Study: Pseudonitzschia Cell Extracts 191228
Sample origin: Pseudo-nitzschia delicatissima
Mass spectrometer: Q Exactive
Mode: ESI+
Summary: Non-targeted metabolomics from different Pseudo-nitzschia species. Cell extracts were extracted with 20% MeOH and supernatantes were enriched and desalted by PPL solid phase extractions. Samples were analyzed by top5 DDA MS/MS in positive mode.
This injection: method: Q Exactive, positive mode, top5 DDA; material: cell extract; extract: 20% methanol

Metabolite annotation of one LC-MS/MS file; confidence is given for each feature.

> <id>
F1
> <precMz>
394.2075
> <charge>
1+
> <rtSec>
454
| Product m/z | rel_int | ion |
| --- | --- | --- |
| 87.045 | 773 | C4H7O2+ |
| 99.045 | 66 | C5H7O2+ |
| 101.060 | 542 | C5H9O2+ |
| 113.060 | 81 | C6H9O2+ |
| 115.076 | 85 | C6H11O2+ |
| 119.071 | 472 | C5H11O3+ |
| 155.070 | 999 | C8H11O3+ |
| 173.081 | 505 | C8H13O4+ |
| 187.097 | 174 | C9H15O4+ |
| 191.092 | 110 | C8H15O5+ |
| 205.107 | 509 | C9H17O5+ |
| 241.107 | 85 |  |
| 259.118 | 241 | C12H19O6+ |
| 291.143 | 313 |  |
END
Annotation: Likely formula C17H28O9 ([M+NH4]+, ion C17H32NO9+). Class: Carboxylic acids and derivatives. Confidence 0.98.

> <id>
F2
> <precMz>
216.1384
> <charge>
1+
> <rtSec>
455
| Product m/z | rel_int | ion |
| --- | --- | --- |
| 92.950 | 21 |  |
| 115.054 | 8 |  |
| 117.070 | 116 | C9H9+ |
| 129.070 | 88 | C10H9+ |
| 151.938 | 8 |  |
| 157.026 | 13 |  |
| 157.101 | 275 | C12H13+ |
| 159.117 | 93 | C12H15+ |
| 160.076 | 17 | C10H10NO+ |
| 174.092 | 22 | C11H12NO+ |
| 175.016 | 22 |  |
| 181.160 | 7 |  |
| 198.185 | 9 |  |
| 216.138 | 999 | C14H18NO+ precursor |
END
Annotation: The ion is C14H18NO+. Confidence 0.99.

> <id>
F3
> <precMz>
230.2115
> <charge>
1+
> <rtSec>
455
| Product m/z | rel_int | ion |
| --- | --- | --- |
| 81.071 | 301 | C6H9+ |
| 83.086 | 407 | C6H11+ |
| 95.086 | 390 | C7H11+ |
| 97.065 | 215 | C6H9O+ |
| 97.102 | 465 | C7H13+ |
| 107.086 | 230 | C8H11+ |
| 121.101 | 488 | C9H13+ |
| 125.096 | 207 | C8H13O+ |
| 135.117 | 301 | C10H15+ |
| 139.112 | 187 |  |
| 177.164 | 999 | C13H21+ |
| 195.174 | 626 | C13H23O+ |
| 212.201 | 281 | C13H26NO+ |
| 230.212 | 318 | C13H28NO2+ precursor |
END
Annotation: Likely formula C13H27NO2 ([M+H]+, ion C13H28NO2+). Confidence 0.80.
Possible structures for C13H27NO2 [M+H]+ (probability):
NC(=O)CCCCCCCCCCCCO (in silico) 0.07
13-amino-tridecanoic acid, NCCCCCCCCCCCCC(=O)O 0.05
12-aminotridecanoic acid, CC(N)CCCCCCCCCCC(=O)O 0.05
something else 0.83

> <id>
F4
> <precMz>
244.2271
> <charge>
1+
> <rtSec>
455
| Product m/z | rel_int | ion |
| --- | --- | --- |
| 86.061 | 54 | C4H8NO+ |
| 100.076 | 118 | C5H10NO+ |
| 104.071 | 31 |  |
| 163.148 | 28 |  |
| 180.175 | 50 | C12H22N+ |
| 209.154 | 25 |  |
| 226.182 | 223 |  |
| 226.217 | 999 | C14H28NO+ |
| 244.227 | 491 | C14H30NO2+ precursor |
END
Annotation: Likely formula C14H29NO2 ([M+H]+, ion C14H30NO2+). Confidence 0.85.

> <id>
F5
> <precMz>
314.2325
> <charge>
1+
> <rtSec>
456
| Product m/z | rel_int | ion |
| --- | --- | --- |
| 83.086 | 65 | C6H11+ |
| 98.097 | 32 |  |
| 100.113 | 228 | C6H14N+ |
| 107.086 | 57 | C8H11+ |
| 124.112 | 128 | C8H14N+ |
| 125.096 | 42 | C8H13O+ |
| 152.107 | 202 | C9H14NO+ |
| 170.118 | 999 | C9H16NO2+ |
| 215.128 | 36 |  |
| 252.196 | 214 | C15H26NO2+ |
| 268.097 | 38 |  |
| 273.109 | 32 |  |
| 296.222 | 952 | C17H30NO3+ |
| 314.232 | 44 | C17H32NO4+ precursor |
END
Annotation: The ion is C17H32NO4+. Confidence 0.97.
